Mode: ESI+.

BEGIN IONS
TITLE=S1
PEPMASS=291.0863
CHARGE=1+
91.0556 8
95.0489 8
105.0757 5
111.0445 9 C6H7O2+
118.0407 10
119.0508 6
123.0454 67 C7H7O2+
128.9921 5
133.0667 36
134.0711 5
137.0204 6
139.0019 4
139.0398 86 C7H7O3+
140.0156 5
143.0489 10 C10H7O+
147.0171 6
147.0442 32 C9H7O2+
159.0645 5
160.0149 4
161.0594 100 C10H9O2+
162.0641 10
163.0373 5
163.0699 4
166.0613 5
179.0700 12 C10H11O3+
187.0514 5
189.0551 8 C11H9O3+
207.0677 11
END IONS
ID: Formula C15H14O6, ion [M+H]+. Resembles epicatechin (Oc1cc(O)c2c(c1)OC(c1ccc(O)c(O)c1)C(O)C2) but not peak for peak; possibly an isomer. The spectrum does not separate it from 3`,4,4`,5,7-Pentahydroxyflavan (Oc1cc(O)c2c(c1)OC(c1ccc(O)c(O)c1)CC2O). Belongs to Flavonoids. RT = 2.0 min

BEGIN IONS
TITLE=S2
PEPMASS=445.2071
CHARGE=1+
105.0707 8 C8H9+
111.0449 18 C6H7O2+
119.0858 6 C9H11+
121.0668 11
123.0832 7
131.0855 12 C10H11+
133.0652 8 C9H9O+
145.1023 12 C11H13+
147.0806 8 C10H11O+
149.0935 9
158.0716 9
159.0818 31 C11H11O+
159.1193 13
169.1000 8
171.1205 7
175.0754 21 C11H11O2+
187.1115 18 C13H15O+
189.0909 11 C12H13O2+
193.0864 52 C11H13O3+
199.1136 20 C14H15O+
201.1260 17
211.1132 24 C15H15O+
217.1228 21 C14H17O2+
219.1407 7
229.1239 17 C15H17O2+
247.1328 33 C15H19O3+
265.1430 100 C15H21O4+
266.1478 23
END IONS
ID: Level 2: C21H32O10 | [M+H]+ | CC(C=CC1(O)C2(C)COC1(C)CC(OC1OC(CO)C(O)C(O)C1O)C2)=CC(=O)O No standard was run, so an isomer is possible. RT = 2.5 min

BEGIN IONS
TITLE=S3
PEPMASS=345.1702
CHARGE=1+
83.0513 3
94.0433 3
103.0562 16
105.0698 5 C8H9+
107.0494 3
117.0719 3
119.0510 7
121.0649 5 C8H9O+
122.0379 18 C7H6O2+•
123.0454 3
125.0598 3
128.0630 3
131.0498 15 C9H7O+
133.0654 11 C9H9O+
133.1025 3
135.0814 10 C9H11O+
137.0606 100 C8H9O2+
138.0637 12
140.0470 3
143.0862 3
145.0650 9 C10H9O+
163.0762 11 C10H11O2+
175.0754 4
177.0917 9 C11H13O2+
181.0515 10 C9H9O4+
191.0921 3
195.0999 5
245.0881 3
END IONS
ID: Composition C20H25O5+; not identified further. RT = 3.0 min

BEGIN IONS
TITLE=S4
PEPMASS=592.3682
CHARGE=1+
97.1024 12 C7H13+
107.0867 7 C8H11+
125.0972 45 C8H13O+
126.1011 8
143.1069 13 C8H15O2+
153.0920 12 C9H13O2+
171.1020 31 C9H15O3+
189.1128 67 C9H17O4+
190.1159 10
227.1287 100 C12H19O4+
228.1295 21
229.1418 5
245.1396 27 C12H21O5+
277.1789 7
295.1911 6 C17H27O4+
369.2288 30 C20H33O6+
370.2279 9
387.2371 63 C20H35O7+
388.2402 13
397.2239 23
399.2322 5
401.2119 5
415.2321 33 C21H35O8+
416.2374 7
539.3203 20
540.3253 8
557.3303 22
558.3347 8
END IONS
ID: Likely formula C29H50O11 ([M+NH4]+, ion C29H54NO11+). RT = 5.1 min

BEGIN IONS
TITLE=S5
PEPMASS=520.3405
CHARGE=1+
86.0975 4 C5H12N+
95.0859 3
104.1082 25 C5H14NO+
105.1125 4
111.0454 2
124.0378 2
125.0013 4 C2H6O4P+
131.0882 2
149.0962 2
151.1150 3
154.0954 2
163.0241 2
184.0744 100 C5H15NO4P+
185.0774 10
213.1308 2
227.1276 3
233.1549 3
258.0389 2
263.2343 2
337.2745 3
338.2747 3
499.3272 2
502.3274 4
503.3286 4
504.3291 2
517.3145 3
518.3642 4
520.3396 12 C26H51NO7P+ precursor
END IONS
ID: LPC 18:2, C26H50NO7P, [M+H]+; lysophosphatidylcholine by its class-specific fragments. The chain is known only by its carbons and double bonds. RT = 6.0 min

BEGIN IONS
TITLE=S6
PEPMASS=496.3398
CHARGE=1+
86.0968 8 C5H12N+
91.0573 4
97.1239 2
104.0737 2
104.1077 22 C5H14NO+
105.1099 4
125.0006 7 C2H6O4P+
133.1045 3
145.1013 3
147.1167 2
149.1301 2
175.0486 2
179.1056 2
184.0742 100 C5H15NO4P+
185.0758 4
215.1793 3
227.1999 3
241.2155 2
243.1699 3
258.1114 3
276.1511 2
287.1190 2
311.1888 2
313.2738 7 C19H37O3+
314.2797 3
478.3283 6
493.3276 2
496.3361 11
END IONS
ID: Level 3: LPC 16:0 | C24H50NO7P | [M+H]+. RT = 6.3 min

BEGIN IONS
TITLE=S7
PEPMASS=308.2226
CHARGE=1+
77.0413 2
91.0553 2
92.0276 2
93.0739 1
94.0414 1
104.0499 1
105.0350 1
105.0697 4 C8H9+
109.0233 1
115.0550 1
118.0804 1
125.0599 2
133.0655 20 C9H9O+
134.0711 2
135.0448 70 C8H7O2+
146.0735 8
147.0469 2
150.0690 4
151.1124 2
161.0608 58 C10H9O2+
161.0970 100 C11H13O+
162.0640 5
162.1001 1
163.0617 1
177.0578 7
179.0709 1
203.1046 1
255.1001 2
END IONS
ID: Composition C18H30NO3+; not identified further. RT = 7.1 min

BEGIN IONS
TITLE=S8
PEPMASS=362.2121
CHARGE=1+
104.0503 2 C7H6N+
105.0349 13 C7H5O+
106.0384 1
147.0448 1
176.0633 1
177.0703 4 C14H9+
178.0773 2
179.0855 2
182.0971 1 C13H12N+
203.0735 5
204.0814 32 C15H10N+
205.0840 5
206.0964 2 C15H12N+
222.0918 4
232.0765 100 C16H10NO+
233.0790 15
250.0868 20 C16H12NO2+
251.0892 3
END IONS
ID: Level 2: Octocrylene | C24H27NO2 | [M+H]+ | CCCCC(CC)COC(=O)C(C#N)=C(c1ccccc1)c1ccccc1. (Benzenoids / Benzene and substituted derivatives). RT = 7.2 min

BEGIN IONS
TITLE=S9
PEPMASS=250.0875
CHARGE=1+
104.0498 7
105.0346 17 C7H5O+
106.0383 3
129.0363 4
151.0557 4 C12H7+ (loss of C4H5NO2)
152.0610 4
153.0714 5
165.0725 2
169.0666 10
176.0631 38 C14H8+•
177.0698 35 C14H9+ (loss of C2H3NO2)
178.0771 24
179.0847 3
180.0867 3
181.0649 3
182.1000 3
195.0794 7
201.0625 3
202.0645 3
203.0735 68 C15H9N+•
204.0810 100 C15H10N+ (loss of CH2O2)
205.0832 17
206.0956 5
220.0735 3
222.0948 3
232.0761 37 C16H10NO+ (loss of H2O)
233.0800 9
250.0882 3 C16H12NO2+ precursor
END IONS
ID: Tentative: 2-Cyano-3,3-diphenylacrylic acid (C16H11NO2, [M+H]+), c1cccc(C(=C(C#N)C(=O)O)c2ccccc2)c1, or a close isomer. Possibly an in-source product of S8. RT = 7.2 min

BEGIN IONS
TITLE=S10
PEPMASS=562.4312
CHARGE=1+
99.1182 2
103.0778 1
127.1130 2
145.1232 9 C8H17O2+
201.1492 100 C11H21O3+
202.1525 11
203.1543 2
263.1634 2
282.2758 2
310.3103 2
327.2532 57 C19H35O4+
328.2567 9
329.2608 2
401.2898 16 C22H41O6+
402.2921 4
527.3959 3
528.4027 2
END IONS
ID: Likely formula C30H56O8 ([M+NH4]+, ion C30H60NO8+). Likely class: Glycerolipids. RT = 8.1 min.
Ranked candidates for C30H56O8 [M+NH4]+: CCCCC(CC)C(=O)OCC(O)COCC(COC(=O)C(CC)CCCC)OC(=O)C(CC)CCCC (in silico): 13% | CCCCC(CC)C(=O)OCC(COCC(CO)OC(=O)C(CC)CCCC)OC(=O)C(CC)CCCC (in silico): 7% | none of these: 80%

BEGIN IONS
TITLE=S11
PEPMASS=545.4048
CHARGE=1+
99.1184 2
107.0878 2
109.1002 2
127.1126 2
137.1346 2
145.1223 15 C8H17O2+
146.1293 3
199.1691 4 C12H23O2+
201.1490 100 C11H21O3+
202.1267 2
202.1528 14
203.1522 2
227.1292 4
227.2024 2
239.0482 2
245.1402 3
255.2305 2
281.1008 1
317.1672 3
327.2539 35 C19H35O4+
328.2589 11
329.2526 2
384.3534 1
401.2898 5 C22H41O6+
402.2930 2
542.5593 2
543.3912 2
543.5696 3
END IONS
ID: Likely formula C30H56O8 ([M+H]+, ion C30H57O8+). Likely class: Glycerolipids. RT = 8.1 min.
Ranked candidates for C30H56O8 [M+H]+: CCCCC(CC)C(=O)OCC(O)COCC(COC(=O)C(CC)CCCC)OC(=O)C(CC)CCCC (in silico): 11% | CCCCC(CC)C(=O)OCC(COCC(CO)OC(=O)C(CC)CCCC)OC(=O)C(CC)CCCC (in silico): 5% | CCCCCCCC(=O)OCC(O)COCC(COC(=O)CCCCCCC)OC(=O)CCCCCCC (in silico): 3% | none of these: 81%

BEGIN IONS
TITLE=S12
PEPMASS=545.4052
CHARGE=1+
95.0881 2
99.1175 2
105.0689 1
113.0585 2
127.1115 2
145.1232 7 C8H17O2+
146.1242 2
151.0748 1
163.1345 2
179.1032 1
189.1148 2
201.1492 100 C11H21O3+
202.1522 11
227.1285 4 C12H19O4+
227.1990 2
228.2038 2
245.1386 2
255.2327 2
257.1700 2
311.2540 1
327.2532 26 C19H35O4+
328.2565 9
341.3068 3
401.2888 9
402.2945 2
527.3981 2
542.5638 3
545.4093 1 C30H57O8+ precursor
END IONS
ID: Likely formula C30H56O8 ([M+H]+, ion C30H57O8+). RT = 8.1 min.
Ranked candidates for C30H56O8 [M+H]+: CCCCC(CC)C(=O)OCC(O)COCC(COC(=O)C(CC)CCCC)OC(=O)C(CC)CCCC (in silico): 11% | CCCCC(CC)C(=O)OCC(COCC(CO)OC(=O)C(CC)CCCC)OC(=O)C(CC)CCCC (in silico): 5% | CCCCCCCC(=O)OCC(O)COCC(COC(=O)CCCCCCC)OC(=O)CCCCCCC (in silico): 3% | none of these: 81%

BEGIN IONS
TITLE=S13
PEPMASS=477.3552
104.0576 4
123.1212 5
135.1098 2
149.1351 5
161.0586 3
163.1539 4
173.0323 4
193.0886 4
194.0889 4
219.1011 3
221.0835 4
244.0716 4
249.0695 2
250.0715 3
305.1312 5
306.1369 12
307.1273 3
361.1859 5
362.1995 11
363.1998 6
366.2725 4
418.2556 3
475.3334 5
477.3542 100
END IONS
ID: Unknown. RT = 8.3 min

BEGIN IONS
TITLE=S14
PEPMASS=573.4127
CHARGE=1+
107.0858 1
123.0837 1
167.1085 2
189.1123 1
227.1290 2
291.1578 2
315.1563 2
316.1614 1
317.1729 100 C17H26NaO4+
317.2398 1
318.1764 18
319.1831 4
571.4139 2
571.4572 2
573.4113 18 C33H58NaO6+ precursor
END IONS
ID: Likely formula C33H58O6 ([M+Na]+, ion C33H58NaO6+). RT = 8.6 min

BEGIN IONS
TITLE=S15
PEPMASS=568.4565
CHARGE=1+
105.0709 11 C8H9+
121.1027 12 C9H13+
123.0801 9 C8H11O+
125.0623 9
125.0963 14 C8H13O+
133.1026 18 C10H13+
139.0770 21 C8H11O2+
139.1130 16 C9H15O+
141.0921 19 C8H13O2+
149.0957 13
151.0761 15 C9H11O2+
151.1139 21
153.0920 36 C9H13O2+
167.1072 62 C10H15O2+
169.0850 18
177.0930 10 C11H13O2+
183.1027 23 C10H15O3+
195.1024 100 C11H15O3+
196.1064 18
213.1139 24 C11H17O4+
213.1641 10 C16H21+
259.1700 22 C17H23O2+
277.1818 29 C17H25O3+
278.1848 12
295.1888 10
315.1569 15
411.3621 20
566.6199 9
END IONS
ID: Likely formula C33H58O6 ([M+NH4]+, ion C33H62NO6+). RT = 8.6 min

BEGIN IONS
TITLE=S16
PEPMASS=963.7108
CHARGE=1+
327.2540 47
328.2569 8
329.2591 1
349.2354 6 C19H34NaO4+
350.2385 1
493.3522 100
494.0793 2
494.3154 1
494.3541 56
495.3558 7
END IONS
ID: Composition C54H100NaO12+; not identified further. RT = 8.7 min

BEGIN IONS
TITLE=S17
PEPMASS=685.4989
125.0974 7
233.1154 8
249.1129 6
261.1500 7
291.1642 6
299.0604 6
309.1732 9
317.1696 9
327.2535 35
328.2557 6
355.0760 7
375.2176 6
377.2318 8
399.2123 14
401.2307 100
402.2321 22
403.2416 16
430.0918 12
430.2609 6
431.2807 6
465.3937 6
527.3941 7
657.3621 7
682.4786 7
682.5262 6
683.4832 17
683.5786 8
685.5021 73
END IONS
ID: Not annotated. RT = 9.3 min

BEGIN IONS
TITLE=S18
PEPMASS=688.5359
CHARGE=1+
99.1187 1
127.1130 4
133.0885 1
189.0958 1
201.1482 2
249.1100 2
327.2531 100 C19H35O4+
328.2568 19
329.2588 4
377.2322 2
391.2447 1
401.2293 2
402.2327 1
403.2460 2
431.2757 1
453.2307 1
454.2328 1
527.3928 17
528.3968 6
529.3961 2
549.3733 1
685.4986 2
END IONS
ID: Likely formula C38H70O9 ([M+NH4]+, ion C38H74NO9+). RT = 9.5 min.
Ranked candidates for C38H70O9 [M+NH4]+: CCCCCCCC(=O)OCC(COCC(COC(=O)CCCCCCC)OC(=O)CCCCCCC)OC(=O)CCCCCCC: 20% | CCCCC(CC)C(=O)OCC(COCC(COC(=O)C(CC)CCCC)OC(=O)C(CC)CCCC)OC(=O)C(CC)CCCC (in silico): 7% | none of these: 73%

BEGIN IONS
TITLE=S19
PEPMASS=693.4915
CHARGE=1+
99.1182 2
127.1123 4 C8H15O+
201.1492 1
241.1798 1
327.2540 66
328.2573 15
329.2602 2
407.2768 3
408.2811 1
527.3936 14
528.3994 6
529.3990 2
549.3762 18 C30H54NaO7+
550.3801 5
551.3819 2
693.4910 100 C38H70NaO9+ precursor
END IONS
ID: Likely formula C38H70O9 ([M+Na]+, ion C38H70NaO9+). RT = 9.5 min.
Ranked candidates for C38H70O9 [M+Na]+: CCCCCCCC(=O)OCC(COCC(COC(=O)CCCCCCC)OC(=O)CCCCCCC)OC(=O)CCCCCCC: 8% | CCCCC(CC)C(=O)OCC(COCC(COC(=O)C(CC)CCCC)OC(=O)C(CC)CCCC)OC(=O)C(CC)CCCC (in silico): 5% | none of these: 87%

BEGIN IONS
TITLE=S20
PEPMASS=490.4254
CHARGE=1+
85.1038 2
91.0594 1
97.1026 1 C7H13+
111.1193 1
119.0864 2
135.0829 3
137.0976 2
147.0818 5 C10H11O+
149.0961 8 C10H13O+
150.1002 2
153.0928 4 C9H13O2+
161.0943 1
165.0920 43 C10H13O2+
166.0947 6
175.1135 2 C12H15O+
189.1275 5 C13H17O+
207.1025 100 C12H15O3+
208.1060 11
209.1090 2
249.1975 1
270.3161 4
327.2517 3
414.4035 2
431.3864 4
432.3932 1
473.3983 1
474.4006 1
487.3525 1
END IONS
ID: C31H52O3, [M+NH4]+: alpha-TOCHOPHERYL ACETATE or an isomer (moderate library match). CC(=O)Oc1c(C)c(C)c2c(c1C)CCC(C)(CCCC(C)CCCC(C)CCCC(C)C)O2 Chain, branch and double-bond positions are not determined. Belongs to Prenol lipids. RT = 9.8 min

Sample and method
Source: Homo sapiens
Acquired on: maXis
Method: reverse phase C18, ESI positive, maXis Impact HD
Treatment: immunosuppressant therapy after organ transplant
Extract: methanol 100%
Material: face skin swab
Clinical group: transplant recipients, chronic illness
Time: lab visit
Side: Left
Project: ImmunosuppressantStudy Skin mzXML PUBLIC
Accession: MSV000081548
